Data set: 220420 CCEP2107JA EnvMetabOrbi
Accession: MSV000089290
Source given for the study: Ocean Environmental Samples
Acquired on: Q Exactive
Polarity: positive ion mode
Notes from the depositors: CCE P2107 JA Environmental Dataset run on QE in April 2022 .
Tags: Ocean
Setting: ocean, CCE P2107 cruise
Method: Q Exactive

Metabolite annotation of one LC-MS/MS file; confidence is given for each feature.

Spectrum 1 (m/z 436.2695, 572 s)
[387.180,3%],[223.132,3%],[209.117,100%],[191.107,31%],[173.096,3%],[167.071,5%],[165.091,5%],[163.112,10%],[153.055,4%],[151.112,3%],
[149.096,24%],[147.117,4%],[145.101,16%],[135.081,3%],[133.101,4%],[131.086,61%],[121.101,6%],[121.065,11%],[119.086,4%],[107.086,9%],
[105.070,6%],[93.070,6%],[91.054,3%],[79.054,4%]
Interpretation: Likely formula C24H34O6 ([M+NH4]+, ion C24H38NO6+).
Assigned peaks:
  79.054 C6H7+
  93.070 C7H9+
  105.070 C8H9+
  107.086 C8H11+
  121.065 C8H9O+
  121.101 C9H13+
  131.086 C10H11+
  145.101 C11H13+
  149.096 C10H13O+
  153.055 C8H9O3+
  163.112 C11H15O+
  165.091 C10H13O2+
  167.071 C9H11O3+
  191.107 C12H15O2+
  209.117 C12H17O3+

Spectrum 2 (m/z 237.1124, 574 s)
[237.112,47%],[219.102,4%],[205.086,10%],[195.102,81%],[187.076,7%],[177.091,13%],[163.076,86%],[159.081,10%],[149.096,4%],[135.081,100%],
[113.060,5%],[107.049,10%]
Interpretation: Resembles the [M+H]+ spectrum of 1-acetyl-2,4-dimethoxybenzene (COc1ccc(C(C)=O)c(OC)c1, m/z 181.0859); the precursor differs by +C3H4O. Ion C13H17O4+, neutral C13H16O4. Treat the relationship as a lead only.
Assigned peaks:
  107.049 C7H7O+
  135.081 C9H11O+
  159.081 C11H11O+ (loss of C2H6O3)
  163.076 C10H11O2+ (loss of C3H6O2)
  177.091 C11H13O2+ (loss of C2H4O2)
  187.076 C12H11O2+ (loss of CH6O2)
  195.102 C11H15O3+ (loss of C2H2O)
  219.102 C13H15O3+ (loss of H2O)
  237.112 C13H17O4+ (precursor)

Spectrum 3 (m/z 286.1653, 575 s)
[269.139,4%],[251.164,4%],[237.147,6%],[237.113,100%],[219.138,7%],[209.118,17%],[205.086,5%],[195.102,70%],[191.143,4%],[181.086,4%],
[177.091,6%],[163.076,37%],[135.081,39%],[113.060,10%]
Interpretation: Likely formula C14H20O5 ([M+NH4]+, ion C14H24NO5+).
Assigned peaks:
  113.060 C6H9O2+
  135.081 C9H11O+
  177.091 C11H13O2+
  181.086 C10H13O3+
  195.102 C11H15O3+ (loss of C3H9NO2)
  205.086 C12H13O3+ (loss of C2H11NO2)
  209.118 C12H17O3+ (loss of C2H7NO2)
  237.113 C13H17O4+ (loss of CH7NO)

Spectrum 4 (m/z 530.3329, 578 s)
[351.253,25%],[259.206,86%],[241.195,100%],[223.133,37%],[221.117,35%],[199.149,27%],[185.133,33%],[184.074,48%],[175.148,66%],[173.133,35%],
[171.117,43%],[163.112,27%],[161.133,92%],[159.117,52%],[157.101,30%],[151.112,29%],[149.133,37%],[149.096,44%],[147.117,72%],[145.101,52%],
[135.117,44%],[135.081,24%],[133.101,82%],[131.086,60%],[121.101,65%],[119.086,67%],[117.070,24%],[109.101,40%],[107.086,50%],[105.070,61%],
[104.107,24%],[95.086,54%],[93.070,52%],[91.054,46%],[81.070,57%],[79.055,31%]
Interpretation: Formula only (level 4): ion C27H48NO9+; adduct uncertain.
Assigned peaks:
  79.055 C6H7+
  81.070 C6H9+
  91.054 C7H7+
  93.070 C7H9+
  95.086 C7H11+
  105.070 C8H9+
  107.086 C8H11+
  109.101 C8H13+
  117.070 C9H9+
  119.086 C9H11+
  121.101 C9H13+
  131.086 C10H11+
  133.101 C10H13+
  135.081 C9H11O+
  135.117 C10H15+
  145.101 C11H13+
  147.117 C11H15+
  149.096 C10H13O+
  149.133 C11H17+
  151.112 C10H15O+
  157.101 C12H13+
  159.117 C12H15+
  161.133 C12H17+
  163.112 C11H15O+
  171.117 C13H15+
  173.133 C13H17+
  175.148 C13H19+
  184.074 C9H12O4+•
  185.133 C14H17+
  199.149 C15H19+
  221.117 C13H17O3+
  223.133 C13H19O3+
  241.195 C18H25+
  259.206 C18H27O+
  351.253 C21H35O4+

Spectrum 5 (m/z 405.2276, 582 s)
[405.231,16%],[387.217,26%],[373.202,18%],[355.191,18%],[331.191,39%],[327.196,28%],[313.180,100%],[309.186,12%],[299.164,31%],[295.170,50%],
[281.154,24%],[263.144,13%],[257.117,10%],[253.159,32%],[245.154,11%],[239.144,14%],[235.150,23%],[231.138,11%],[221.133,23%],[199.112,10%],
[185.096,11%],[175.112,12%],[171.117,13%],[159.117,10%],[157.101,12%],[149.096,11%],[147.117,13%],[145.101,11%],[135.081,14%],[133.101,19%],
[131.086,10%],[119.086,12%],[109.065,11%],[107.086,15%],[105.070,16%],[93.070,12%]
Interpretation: Ion formula C23H33O6+; adduct and structure open.
Assigned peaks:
  93.070 C7H9+
  105.070 C8H9+
  107.086 C8H11+
  109.065 C7H9O+
  119.086 C9H11+
  131.086 C10H11+
  133.101 C10H13+
  135.081 C9H11O+
  145.101 C11H13+
  147.117 C11H15+
  149.096 C10H13O+
  157.101 C12H13+
  159.117 C12H15+
  171.117 C13H15+
  175.112 C12H15O+
  185.096 C13H13O+
  199.112 C14H15O+
  221.133 C17H17+
  231.138 C15H19O2+
  239.144 C17H19O+
  245.154 C16H21O2+
  253.159 C18H21O+
  257.117 C16H17O3+
  295.170 C20H23O2+
  299.164 C19H23O3+
  309.186 C21H25O2+ (loss of C2H8O4)
  313.180 C20H25O3+ (loss of C3H8O3)
  327.196 C21H27O3+ (loss of C2H6O3)
  331.191 C20H27O4+ (loss of C3H6O2)
  355.191 C22H27O4+ (loss of CH6O2)
  373.202 C22H29O5+ (loss of CH4O)
  387.217 C23H31O5+ (loss of H2O)
  405.231 C23H33O6+ (precursor)

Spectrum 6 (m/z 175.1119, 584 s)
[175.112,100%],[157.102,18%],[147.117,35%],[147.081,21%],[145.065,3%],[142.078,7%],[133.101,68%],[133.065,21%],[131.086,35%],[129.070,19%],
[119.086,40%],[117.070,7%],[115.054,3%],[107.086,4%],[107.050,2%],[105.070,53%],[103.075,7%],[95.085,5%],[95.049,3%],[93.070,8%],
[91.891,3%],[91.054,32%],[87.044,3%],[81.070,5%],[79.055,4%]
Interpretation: Ion formula C12H15O+; adduct and structure open.
Assigned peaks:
  79.055 C6H7+ (loss of C6H8O)
  81.070 C6H9+ (loss of C6H6O)
  91.054 C7H7+ (loss of C5H8O)
  93.070 C7H9+ (loss of C5H6O)
  95.085 C7H11+ (loss of C5H4O)
  105.070 C8H9+ (loss of C4H6O)
  107.086 C8H11+ (loss of C4H4O)
  117.070 C9H9+ (loss of C3H6O)
  119.086 C9H11+ (loss of C3H4O)
  129.070 C10H9+ (loss of C2H6O)
  131.086 C10H11+ (loss of C2H4O)
  133.065 C9H9O+ (loss of C3H6)
  133.101 C10H13+ (loss of C2H2O)
  142.078 C11H10+•
  145.065 C10H9O+ (loss of C2H6)
  147.081 C10H11O+ (loss of C2H4)
  147.117 C11H15+ (loss of CO)
  157.102 C12H13+ (loss of H2O)
  175.112 C12H15O+ (precursor)

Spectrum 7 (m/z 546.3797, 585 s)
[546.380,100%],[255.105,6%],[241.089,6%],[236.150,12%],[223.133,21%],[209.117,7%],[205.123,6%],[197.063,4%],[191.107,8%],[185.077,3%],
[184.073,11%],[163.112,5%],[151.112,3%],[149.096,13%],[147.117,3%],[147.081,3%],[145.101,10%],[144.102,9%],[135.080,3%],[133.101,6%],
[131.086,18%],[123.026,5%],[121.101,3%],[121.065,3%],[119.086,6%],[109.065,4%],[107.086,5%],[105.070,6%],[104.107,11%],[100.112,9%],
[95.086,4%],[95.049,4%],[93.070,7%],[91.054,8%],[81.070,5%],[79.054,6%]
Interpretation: Fragments are those of a lyso-DGTS or lyso-DGTA betaine lipid. Mass fits LDGTS 22:6, C32H51NO6, as [M+H]+. Double-bond position and branching are not determined.
Assigned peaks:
  79.054 C6H7+
  81.070 C6H9+
  91.054 C7H7+
  93.070 C7H9+
  95.049 C6H7O+
  95.086 C7H11+
  100.112 C6H14N+
  105.070 C8H9+
  107.086 C8H11+
  109.065 C7H9O+
  119.086 C9H11+
  121.065 C8H9O+
  121.101 C9H13+
  131.086 C10H11+
  133.101 C10H13+
  135.080 C9H11O+
  144.102 C7H14NO2+
  145.101 C11H13+
  147.081 C10H11O+
  147.117 C11H15+
  149.096 C10H13O+
  151.112 C10H15O+
  163.112 C11H15O+
  191.107 C12H15O2+
  205.123 C13H17O2+
  209.117 C12H17O3+
  223.133 C13H19O3+
  236.150 C10H22NO5+
  241.089 C18H11N+•
  255.105 C19H13N+•
  546.380 C32H52NO6+ (precursor)

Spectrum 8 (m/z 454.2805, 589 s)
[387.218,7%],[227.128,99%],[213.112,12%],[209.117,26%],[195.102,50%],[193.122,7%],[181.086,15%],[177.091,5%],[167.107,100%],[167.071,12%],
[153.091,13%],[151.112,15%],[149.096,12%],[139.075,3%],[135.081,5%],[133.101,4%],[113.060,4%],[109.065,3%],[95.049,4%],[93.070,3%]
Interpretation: Likely formula C24H36O7 ([M+NH4]+, ion C24H40NO7+).
Assigned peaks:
  113.060 C6H9O2+
  135.081 C9H11O+
  149.096 C10H13O+
  151.112 C10H15O+
  153.091 C9H13O2+
  167.071 C9H11O3+
  167.107 C10H15O2+
  177.091 C11H13O2+
  181.086 C10H13O3+
  193.122 C12H17O2+
  195.102 C11H15O3+
  209.117 C12H17O3+
  213.112 C11H17O4+
  227.128 C12H19O4+
  387.218 C23H31O5+ (loss of CH9NO2)
